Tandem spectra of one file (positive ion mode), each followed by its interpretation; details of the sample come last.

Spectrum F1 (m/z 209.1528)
91.052	8 <C7H7+ (loss of C6H14O2)>;
93.066	8;
99.045	11 <C5H7O2+ (loss of C8H14)>;
105.032	28 <C7H5O+ (loss of C6H16O)>;
105.070	9 <C8H9+ (loss of C5H12O2)>;
106.080	10;
107.050	30 <C7H7O+ (loss of C6H14O)>;
107.084	15 <C8H11+ (loss of C5H10O2)>;
108.061	13;
108.092	7;
109.064	18 <C7H9O+ (loss of C6H12O)>;
109.101	30 <C8H13+ (loss of C5H8O2)>;
119.085	17 <C9H11+ (loss of C4H10O2)>;
121.100	18 <C9H13+ (loss of C4H8O2)>;
122.073	12;
123.080	15 <C8H11O+ (loss of C5H10O)>;
133.100	100 <C10H13+ (loss of C3H8O2)>;
134.103	17;
135.079	40 <C9H11O+ (loss of C4H10O)>;
135.115	41 <C10H15+ (loss of C3H6O2)>;
136.115	8;
137.096	77 <C9H13O+ (loss of C4H8O)>;
138.097	19;
147.117	9 <C11H15+ (loss of C2H6O2)>;
149.060	25;
149.097	8 <C10H13O+ (loss of C3H8O)>;
149.131	20 <C11H17+ (loss of C2H4O2)>;
150.066	12;
150.133	8;
150.980	9;
151.148	15 <C11H19+ (loss of C2H2O2)>;
173.131	12 <C13H17+ (loss of 2 H2O)>;
175.145	24;
191.145	20;
193.156	25;
194.159	9
Composition C13H21O2+; not identified further. Confidence 0.92. It comes off at 3.5 min.

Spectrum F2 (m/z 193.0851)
103.051	5;
104.058	5;
105.033	12 <C7H5O+ (loss of C4H8O2)>;
105.068	7 <C8H9+ (loss of C3H4O3)>;
106.065	5;
107.005	5;
107.049	8 <C7H7O+ (loss of C4H6O2)>;
119.086	13 <C9H11+ (loss of C2H2O3)>;
123.043	10 <C7H7O2+ (loss of C4H6O)>;
123.081	6 <C8H11O+ (loss of C3H2O2)>;
128.065	10;
131.049	14 <C9H7O+ (loss of C2H6O2)>;
132.055	15;
132.987	8;
133.060	8;
133.104	5;
147.080	34 <C10H11O+ (loss of CH2O2)>;
148.082	8;
149.132	6;
150.134	6;
159.061	5;
159.112	6;
161.056	7;
162.992	6;
165.052	5 <C9H9O3+ (loss of C2H4)>;
165.086	13;
167.975	8;
170.958	6;
173.015	5;
173.146	6;
175.075	83 <C11H11O2+ (loss of H2O)>;
176.077	12;
177.065	6;
177.082	6;
181.083	7;
193.085	100 <C11H13O3+ (precursor)>
Composition C11H13O3+; not identified further. Confidence 0.99. It comes off at 4.4 min.

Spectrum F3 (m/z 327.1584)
127.073	11 <C7H11O2+>;
165.068	19 <C13H9+ (loss of C7H14O4)>;
167.087	10;
177.163	18;
178.080	16;
182.067	12;
183.098	17;
185.099	13;
194.077	11;
195.080	16 <C14H11O+ (loss of C6H12O3)>;
197.060	17 <C13H9O2+ (loss of C7H14O2)>;
213.091	24 <C14H13O2+ (loss of C6H10O2)>;
214.096	13;
225.092	14 <C15H13O2+ (loss of C5H10O2)>;
237.092	21 <C16H13O2+ (loss of C4H10O2)>;
239.104	26 <C16H15O2+ (loss of C4H8O2)>;
253.084	14 <C16H13O3+ (loss of C4H10O)>;
259.208	14;
263.104	13 <C18H15O2+ (loss of C2H8O2)>;
263.201	13;
265.121	60 <C18H17O2+ (loss of C2H6O2)>;
266.135	14;
267.106	13;
267.141	12;
275.202	11;
277.217	13;
281.151	40 <C19H21O2+ (loss of CH2O2)>;
282.153	18;
285.276	26;
291.139	62 <C20H19O2+ (loss of 2 H2O)>;
307.225	13;
309.086	13;
309.148	100 <C20H21O3+ (loss of H2O)>;
310.151	26;
325.197	16;
327.156	11 <C20H23O4+ (precursor)>
Composition C20H23O4+; not identified further. Confidence 0.99. It comes off at 4.6 min.

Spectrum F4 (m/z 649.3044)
97.051	3;
107.050	4 <C7H7O+>;
111.044	13 <C6H7O2+>;
113.058	5 <C6H9O2+>;
127.075	12 <C7H11O2+>;
137.060	4 <C8H9O2+>;
141.067	3;
149.060	5 <C9H9O2+>;
153.098	3;
155.070	23 <C8H11O3+>;
156.071	8;
158.093	3;
173.080	7 <C8H13O4+>;
185.115	3 <C10H17O3+>;
217.100	5 <C17H13+>;
261.107	4;
305.180	5;
308.220	3;
337.103	57 <C20H17O5+>;
338.110	8;
345.193	4;
352.699	3;
353.203	4;
365.133	5;
372.228	3;
413.730	3;
527.242	4 <C26H39O11+ (loss of C4H10O4)>;
569.737	3;
570.857	4;
605.284	5 <C28H45O14+ (loss of C2H4O)>;
606.281	5;
613.330	3;
616.589	4;
631.433	3;
647.331	8;
649.309	100 <C30H49O15+ (precursor)>
Composition C30H49O15+; not identified further. Another ion of the same compound would help confirm this. Confidence 0.94. It comes off at 4.8 min.

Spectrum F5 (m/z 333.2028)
105.032	28;
106.037	4;
149.059	100 <C9H9O2+ (loss of C9H21NaO2)>;
150.064	11;
316.281	6;
331.180	7;
333.201	26 <C18H30NaO4+ (precursor)>
Composition C18H30NaO4+; not identified further. Another ion of the same compound would help confirm this. Confidence 0.93. It comes off at 4.8 min.

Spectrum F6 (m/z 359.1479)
105.033	65 <C7H5O+>;
106.036	7;
149.059	64 <C9H9O2+>;
150.063	17;
163.075	100 <C10H11O2+ (loss of C10H12O4)>;
164.078	18
Likely formula C20H22O6 ([M+H]+, ion C20H23O6+). Confidence 0.96. It comes off at 5.4 min.
Ranked candidates for C20H22O6 [M+H]+: 0.22 Triethylene glycol dibenzoate, O=C(OCCOCCOCCOC(=O)c1ccccc1)c1ccccc1; 0.78 none of these

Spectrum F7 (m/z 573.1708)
95.089	2;
105.032	3;
111.007	2 <C5H3O3+>;
123.080	2 <C8H11O+>;
132.051	2;
133.100	2;
141.071	1;
149.058	3;
166.167	1;
193.084	2;
209.115	1;
217.189	1;
218.104	1;
238.954	2;
243.152	1;
252.165	2;
261.109	3;
263.126	2;
277.217	2;
314.189	1;
315.155	1;
337.102	11;
338.109	3;
363.685	1;
365.135	4;
373.237	1;
399.235	2;
429.190	2;
465.166	2 <C28H26NaO5+ (loss of C2H4O5)>;
481.232	2;
519.322	4;
556.333	1;
557.263	2;
557.444	2;
571.261	2;
573.174	100 <C30H30NaO10+ (precursor)>
Likely formula C30H30O10 ([M+Na]+, ion C30H30NaO10+). Another ion of the same compound would help confirm this. Confidence 0.92. It comes off at 6.0 min.

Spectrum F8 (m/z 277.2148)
91.050	7;
95.048	6 <C6H7O+ (loss of C12H22O)>;
95.085	11 <C7H11+ (loss of C11H18O2)>;
96.086	6;
100.077	8;
113.096	6 <C7H13O+ (loss of C11H16O)>;
121.101	30 <C9H13+ (loss of C9H16O2)>;
123.117	11 <C9H15+ (loss of C9H14O2)>;
125.094	7 <C8H13O+ (loss of C10H16O)>;
131.089	7;
132.056	6;
135.078	6 <C9H11O+ (loss of C9H18O)>;
135.116	34 <C10H15+ (loss of C8H14O2)>;
137.129	7;
147.116	13 <C11H15+ (loss of C7H14O2)>;
148.896	7;
148.945	6;
149.133	15 <C11H17+ (loss of C7H12O2)>;
151.111	17 <C10H15O+ (loss of C8H14O)>;
153.027	7;
159.114	7;
161.130	14 <C12H17+ (loss of C6H12O2)>;
163.148	10 <C12H19+ (loss of C6H10O2)>;
171.114	7;
173.128	10;
204.148	6;
207.137	9 <C13H19O2+ (loss of C5H10)>;
209.063	8;
221.152	9 <C14H21O2+ (loss of C4H8)>;
243.207	6;
249.225	9;
257.246	17;
259.206	19 <C18H27O+ (loss of H2O)>;
260.209	11;
263.233	6;
277.214	100 <C18H29O2+ (precursor)>
Composition C18H29O2+; not identified further. Confidence 0.99. It comes off at 6.2 min.

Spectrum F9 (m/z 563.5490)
247.241	5 <C18H31+>;
265.250	11 <C18H33O+>;
266.257	5;
282.278	100 <C18H36NO+>;
283.282	27
Composition C36H71N2O2+; not identified further. Class: Fatty Acyls. Confidence 0.98. It comes off at 7.2 min.

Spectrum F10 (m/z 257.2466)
95.084	13 <C7H11+ (loss of C9H22O2)>;
97.061	4;
97.102	6 <C7H13+ (loss of C9H20O2)>;
103.075	34 <C5H11O2+ (loss of C11H22)>;
107.086	9 <C8H11+ (loss of C8H22O2)>;
111.118	5 <C8H15+ (loss of C8H18O2)>;
113.133	5 <C8H17+ (loss of C8H16O2)>;
115.076	5 <C6H11O2+ (loss of C10H22)>;
117.090	11 <C6H13O2+ (loss of C10H20)>;
118.096	6;
121.103	5;
123.120	6;
125.095	7 <C8H13O+ (loss of C8H20O)>;
135.113	6;
137.132	4 <C10H17+ (loss of C6H16O2)>;
138.131	4;
139.109	6;
139.177	5;
145.121	6 <C8H17O2+ (loss of C8H16)>;
149.133	8;
156.888	4;
157.097	4;
157.123	5 <C9H17O2+ (loss of C7H16)>;
163.075	11;
164.073	4;
168.149	4;
173.153	11 <C10H21O2+ (loss of C6H12)>;
187.168	10 <C11H23O2+ (loss of C5H10)>;
191.194	5;
201.182	6 <C12H25O2+ (loss of C4H8)>;
203.019	5;
209.109	4;
215.191	5;
219.207	8;
237.219	9;
257.246	100 <C16H33O2+ (precursor)>
Composition C16H33O2+; not identified further. Confidence 0.95. It comes off at 7.7 min.
Ranked candidates for C16H32O2 [M+H]+: 0.30 Methyl pentadecanoate, CCCCCCCCCCCCCCC(=O)OC; 0.70 none of these

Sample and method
Organism: Homo sapiens
Acquired on: maXis
Material: skin swab
Data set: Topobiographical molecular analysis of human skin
